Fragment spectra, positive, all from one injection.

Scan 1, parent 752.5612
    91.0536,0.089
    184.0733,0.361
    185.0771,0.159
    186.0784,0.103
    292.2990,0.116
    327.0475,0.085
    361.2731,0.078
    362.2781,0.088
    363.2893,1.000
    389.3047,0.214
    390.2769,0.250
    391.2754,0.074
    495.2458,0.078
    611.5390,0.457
Ion formula C43H79NO7P+; adduct and structure open. Class: Glycerophospholipids. (p = 0.97). It comes off at 21.0 min.
Peak formulas, by exact mass: m/z 611.5390 C41H71O3+; m/z 389.3047 C25H41O3+; m/z 363.2893 C23H39O3+; m/z 361.2731 C23H37O3+; m/z 292.2990 C20H38N+; m/z 184.0733 C5H15NO4P+; m/z 91.0536 C7H7+

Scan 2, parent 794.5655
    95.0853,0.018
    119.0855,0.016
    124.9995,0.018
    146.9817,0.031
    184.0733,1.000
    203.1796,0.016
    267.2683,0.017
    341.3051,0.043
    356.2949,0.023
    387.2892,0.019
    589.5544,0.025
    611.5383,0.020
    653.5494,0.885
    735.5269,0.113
Ion formula C45H81NO8P+; adduct and structure open. (p = 1.00). It comes off at 21.6 min.
Peak formulas, by exact mass: m/z 653.5494 C43H73O4+; m/z 341.3051 C21H41O3+; m/z 184.0733 C5H15NO4P+

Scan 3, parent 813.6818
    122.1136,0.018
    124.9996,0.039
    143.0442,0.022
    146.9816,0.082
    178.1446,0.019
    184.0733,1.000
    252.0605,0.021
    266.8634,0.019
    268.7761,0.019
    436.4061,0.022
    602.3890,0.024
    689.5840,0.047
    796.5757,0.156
Lipid SM 42:2;O2 (C47H93N2O6P, [M+H]+); chains and positions are not fixed. (p = 0.97). It comes off at 22.8 min.
Peak formulas, by exact mass: m/z 689.5840 C40H82O6P+; m/z 184.0733 C5H15NO4P+

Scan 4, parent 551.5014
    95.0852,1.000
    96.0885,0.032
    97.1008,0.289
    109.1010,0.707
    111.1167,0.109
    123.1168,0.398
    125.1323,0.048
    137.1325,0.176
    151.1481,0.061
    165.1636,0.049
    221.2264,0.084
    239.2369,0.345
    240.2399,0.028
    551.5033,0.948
Ion formula C35H67O4+; adduct and structure open. Class: Glycerolipids. (p = 1.00). It comes off at 23.0 min.
Peak formulas, by exact mass: m/z 551.5033 C35H67O4+ precursor; m/z 239.2369 C16H31O+; m/z 221.2264 C16H29+; m/z 165.1636 C12H21+; m/z 151.1481 C11H19+; m/z 137.1325 C10H17+; m/z 125.1323 C9H17+; m/z 123.1168 C9H15+; m/z 111.1167 C8H15+; m/z 109.1010 C8H13+; m/z 97.1008 C7H13+; m/z 95.0852 C7H11+

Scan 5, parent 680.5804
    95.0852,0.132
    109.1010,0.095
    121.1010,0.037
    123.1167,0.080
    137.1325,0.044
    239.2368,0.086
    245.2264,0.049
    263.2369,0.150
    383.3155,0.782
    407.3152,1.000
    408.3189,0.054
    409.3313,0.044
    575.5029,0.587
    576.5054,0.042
Likely formula C41H74O6 ([M+NH4]+, ion C41H78NO6+). (p = 0.96). It comes off at 23.8 min.
Peak formulas, by exact mass: m/z 575.5029 C37H67O4+; m/z 409.3313 C25H45O4+; m/z 407.3152 C25H43O4+; m/z 383.3155 C23H43O4+; m/z 263.2369 C18H31O+; m/z 245.2264 C18H29+; m/z 239.2368 C16H31O+; m/z 137.1325 C10H17+; m/z 123.1167 C9H15+; m/z 109.1010 C8H13+; m/z 95.0852 C7H11+

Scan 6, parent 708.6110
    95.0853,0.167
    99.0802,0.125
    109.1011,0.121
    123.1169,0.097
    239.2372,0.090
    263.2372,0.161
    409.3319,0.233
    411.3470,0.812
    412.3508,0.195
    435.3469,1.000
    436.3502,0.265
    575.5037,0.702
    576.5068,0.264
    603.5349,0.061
Lipid: TG 40:2 (C43H78O6, [M+NH4]+). Sum composition; the individual chains are not resolved. It comes off at 24.6 min.
Peak formulas, by exact mass: m/z 603.5349 C39H71O4+; m/z 575.5037 C37H67O4+; m/z 435.3469 C27H47O4+; m/z 411.3470 C25H47O4+; m/z 409.3319 C25H45O4+; m/z 263.2372 C18H31O+; m/z 239.2372 C16H31O+; m/z 123.1169 C9H15+; m/z 109.1011 C8H13+; m/z 99.0802 C6H11O+; m/z 95.0853 C7H11+

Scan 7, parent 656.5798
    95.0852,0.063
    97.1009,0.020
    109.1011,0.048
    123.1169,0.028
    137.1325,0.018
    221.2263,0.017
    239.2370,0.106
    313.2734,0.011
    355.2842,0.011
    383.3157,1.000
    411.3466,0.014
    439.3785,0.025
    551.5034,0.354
Likely formula C39H74O6 ([M+NH4]+, ion C39H78NO6+). Class: Glycerolipids. (p = 0.99). It comes off at 24.6 min.
Peak formulas, by exact mass: m/z 551.5034 C35H67O4+; m/z 383.3157 C23H43O4+; m/z 239.2370 C16H31O+; m/z 109.1011 C8H13+; m/z 95.0852 C7H11+

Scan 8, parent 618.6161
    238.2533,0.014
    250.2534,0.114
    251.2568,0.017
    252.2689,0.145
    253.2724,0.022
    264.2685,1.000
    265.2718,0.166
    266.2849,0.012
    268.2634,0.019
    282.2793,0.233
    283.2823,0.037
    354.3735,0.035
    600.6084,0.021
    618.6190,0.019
Ion formula C41H80NO2+; adduct and structure open. Class: Sphingolipids. (p = 1.00). It comes off at 24.7 min.
Peak formulas, by exact mass: m/z 618.6190 C41H80NO2+ precursor; m/z 282.2793 C18H36NO+; m/z 264.2685 C18H34N+; m/z 252.2689 C17H34N+; m/z 250.2534 C17H32N+

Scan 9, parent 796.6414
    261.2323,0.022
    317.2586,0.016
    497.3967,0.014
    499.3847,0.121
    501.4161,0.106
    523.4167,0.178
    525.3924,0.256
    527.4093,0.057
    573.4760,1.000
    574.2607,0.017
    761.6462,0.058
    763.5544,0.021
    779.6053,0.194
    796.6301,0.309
Ion formula C50H86NO6+; adduct and structure open. Class: Glycerolipids. (p = 0.94). It comes off at 24.7 min.
Peak formulas, by exact mass: m/z 573.4760 C36H63NO4+•; m/z 527.4093 C34H55O4+; m/z 525.3924 C34H53O4+; m/z 501.4161 C29H57O6+

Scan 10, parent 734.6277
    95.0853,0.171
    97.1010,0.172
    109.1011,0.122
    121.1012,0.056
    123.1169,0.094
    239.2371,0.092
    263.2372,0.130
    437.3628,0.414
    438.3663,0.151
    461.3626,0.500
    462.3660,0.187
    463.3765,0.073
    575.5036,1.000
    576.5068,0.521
triacylglycerol; TG 42:3; C45H80O6; [M+NH4]+. It comes off at 24.9 min.
Peak formulas, by exact mass: m/z 575.5036 C37H67O4+; m/z 463.3765 C29H51O4+; m/z 461.3626 C29H49O4+; m/z 437.3628 C27H49O4+; m/z 263.2372 C18H31O+; m/z 239.2371 C16H31O+; m/z 123.1169 C9H15+; m/z 121.1012 C9H13+; m/z 109.1011 C8H13+; m/z 97.1010 C7H13+; m/z 95.0853 C7H11+

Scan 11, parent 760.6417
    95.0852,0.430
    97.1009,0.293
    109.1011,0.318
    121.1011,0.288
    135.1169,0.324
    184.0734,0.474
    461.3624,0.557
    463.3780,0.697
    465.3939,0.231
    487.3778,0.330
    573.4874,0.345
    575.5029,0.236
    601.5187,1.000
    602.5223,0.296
Level 3: TG 44:4 | C47H82O6 | [M+NH4]+. Only the total of carbons and double bonds is known. It comes off at 25.0 min.
Peak formulas, by exact mass: m/z 601.5187 C39H69O4+; m/z 575.5029 C37H67O4+; m/z 573.4874 C37H65O4+; m/z 487.3778 C31H51O4+; m/z 465.3939 C29H53O4+; m/z 463.3780 C29H51O4+; m/z 461.3624 C29H49O4+; m/z 135.1169 C10H15+; m/z 121.1011 C9H13+; m/z 109.1011 C8H13+; m/z 97.1009 C7H13+; m/z 95.0852 C7H11+

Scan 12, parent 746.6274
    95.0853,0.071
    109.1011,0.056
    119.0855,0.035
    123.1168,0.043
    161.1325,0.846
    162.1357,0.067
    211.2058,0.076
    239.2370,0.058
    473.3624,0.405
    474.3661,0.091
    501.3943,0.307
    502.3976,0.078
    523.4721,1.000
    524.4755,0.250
Likely formula C46H80O6 ([M+NH4]+, ion C46H84NO6+). (p = 0.93). It comes off at 25.2 min.
Possible structures for C46H80O6 [M+NH4]+ (probability): CCCCCCCCCCCCCCCC(=O)OCC(COC(=O)CCCCCCCCCCCCC)OC(=O)C(C)c1ccc(CC(C)C)cc1 (in silico): 0.15; CCCCCCCCCCCCCCCC(=O)OCC(COC(=O)C(C)c1ccc(CC(C)C)cc1)OC(=O)CCCCCCCCCCCCC (in silico): 0.04; none of these: 0.81
Peak formulas, by exact mass: m/z 523.4721 C33H63O4+; m/z 501.3943 C32H53O4+; m/z 473.3624 C30H49O4+; m/z 239.2370 C16H31O+; m/z 211.2058 C14H27O+; m/z 161.1325 C12H17+; m/z 123.1168 C9H15+; m/z 109.1011 C8H13+; m/z 95.0853 C7H11+

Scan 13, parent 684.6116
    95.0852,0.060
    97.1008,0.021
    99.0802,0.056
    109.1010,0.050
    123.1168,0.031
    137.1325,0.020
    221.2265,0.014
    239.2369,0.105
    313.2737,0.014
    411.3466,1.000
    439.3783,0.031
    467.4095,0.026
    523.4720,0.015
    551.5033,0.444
Lipid: TG 38:0 (C41H78O6, [M+NH4]+). It comes off at 25.2 min.
Peak formulas, by exact mass: m/z 551.5033 C35H67O4+; m/z 411.3466 C25H47O4+; m/z 239.2369 C16H31O+; m/z 109.1010 C8H13+; m/z 99.0802 C6H11O+; m/z 95.0852 C7H11+

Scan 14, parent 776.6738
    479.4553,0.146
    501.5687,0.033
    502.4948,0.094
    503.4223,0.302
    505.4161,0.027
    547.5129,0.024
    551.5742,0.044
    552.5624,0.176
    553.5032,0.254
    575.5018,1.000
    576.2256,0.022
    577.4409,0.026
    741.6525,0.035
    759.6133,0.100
Ion formula C48H90NO6+; adduct and structure open. (p = 1.00). It comes off at 25.9 min.
Peak formulas, by exact mass: m/z 575.5018 C37H67O4+; m/z 552.5624 C40H72+•; m/z 551.5742 C37H75O2+

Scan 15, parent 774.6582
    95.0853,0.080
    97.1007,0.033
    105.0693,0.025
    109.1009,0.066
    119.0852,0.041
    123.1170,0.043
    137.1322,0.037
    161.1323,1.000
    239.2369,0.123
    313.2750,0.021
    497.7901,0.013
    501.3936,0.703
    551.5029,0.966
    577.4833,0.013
Likely formula C48H84O6 ([M+NH4]+, ion C48H88NO6+). Class: Glycerolipids. (p = 1.00). It comes off at 25.9 min.
Possible structures for C48H84O6 [M+NH4]+ (probability): CCCCCCCCCCCCCCCC(=O)OCC(COC(=O)CCCCCCCCCCCCCCC)OC(=O)C(C)c1ccc(CC(C)C)cc1: 0.30; CCCCCCCCCCCCCCCC(=O)OCC(COC(=O)C(C)c1ccc(CC(C)C)cc1)OC(=O)CCCCCCCCCCCCCCC (in silico): 0.03; none of these: 0.67
Peak formulas, by exact mass: m/z 551.5029 C35H67O4+; m/z 501.3936 C32H53O4+; m/z 239.2369 C16H31O+; m/z 161.1323 C12H17+; m/z 123.1170 C9H15+; m/z 119.0852 C9H11+; m/z 109.1009 C8H13+; m/z 95.0853 C7H11+

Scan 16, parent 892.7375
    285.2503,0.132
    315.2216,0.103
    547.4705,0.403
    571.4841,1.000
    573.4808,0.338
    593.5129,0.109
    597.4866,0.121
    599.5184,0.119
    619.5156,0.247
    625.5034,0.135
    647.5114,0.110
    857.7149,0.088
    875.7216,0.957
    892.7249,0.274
Ion formula C57H98NO6+; adduct and structure open. Class: Glycerolipids. (p = 0.96). It comes off at 26.3 min.
Peak formulas, by exact mass: m/z 647.5114 C39H69NO6+•; m/z 625.5034 C40H67NO4+•; m/z 619.5156 C38H69NO5+•; m/z 599.5184 C43H67O+; m/z 597.4866 C39H65O4+; m/z 593.5129 C37H69O5+; m/z 571.4841 C41H63O+; m/z 547.4705 C35H63O4+

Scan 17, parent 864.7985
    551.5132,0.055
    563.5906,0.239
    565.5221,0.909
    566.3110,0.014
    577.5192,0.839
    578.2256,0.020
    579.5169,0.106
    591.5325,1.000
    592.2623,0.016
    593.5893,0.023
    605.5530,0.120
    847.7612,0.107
Level 3: TG 51:1 | C54H102O6 | [M+NH4]+. It comes off at 28.3 min.
Peak formulas, by exact mass: m/z 591.5325 C38H71O4+; m/z 577.5192 C37H69O4+

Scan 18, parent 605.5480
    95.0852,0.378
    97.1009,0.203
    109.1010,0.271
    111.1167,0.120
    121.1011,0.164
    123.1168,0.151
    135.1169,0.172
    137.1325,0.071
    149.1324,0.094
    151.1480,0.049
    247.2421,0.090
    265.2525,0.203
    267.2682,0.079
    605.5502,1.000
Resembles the [M+H-H2O]+ spectrum of DG 34:1 (m/z 577.5190); the precursor differs by +C2H4. That gives C39H73O4+. The formula is firmer than the structure. It comes off at 28.5 min.
Peak formulas, by exact mass: m/z 605.5502 C39H73O4+ precursor; m/z 267.2682 C18H35O+; m/z 265.2525 C18H33O+; m/z 247.2421 C18H31+; m/z 151.1480 C11H19+; m/z 149.1324 C11H17+; m/z 137.1325 C10H17+; m/z 135.1169 C10H15+; m/z 123.1168 C9H15+; m/z 121.1011 C9H13+; m/z 111.1167 C8H15+; m/z 109.1010 C8H13+; m/z 97.1009 C7H13+; m/z 95.0852 C7H11+

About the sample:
Source: Homo sapiens
Material: plasma
Method: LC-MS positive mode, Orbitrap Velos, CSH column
Extract: modified Folch chloroform/methanol
Data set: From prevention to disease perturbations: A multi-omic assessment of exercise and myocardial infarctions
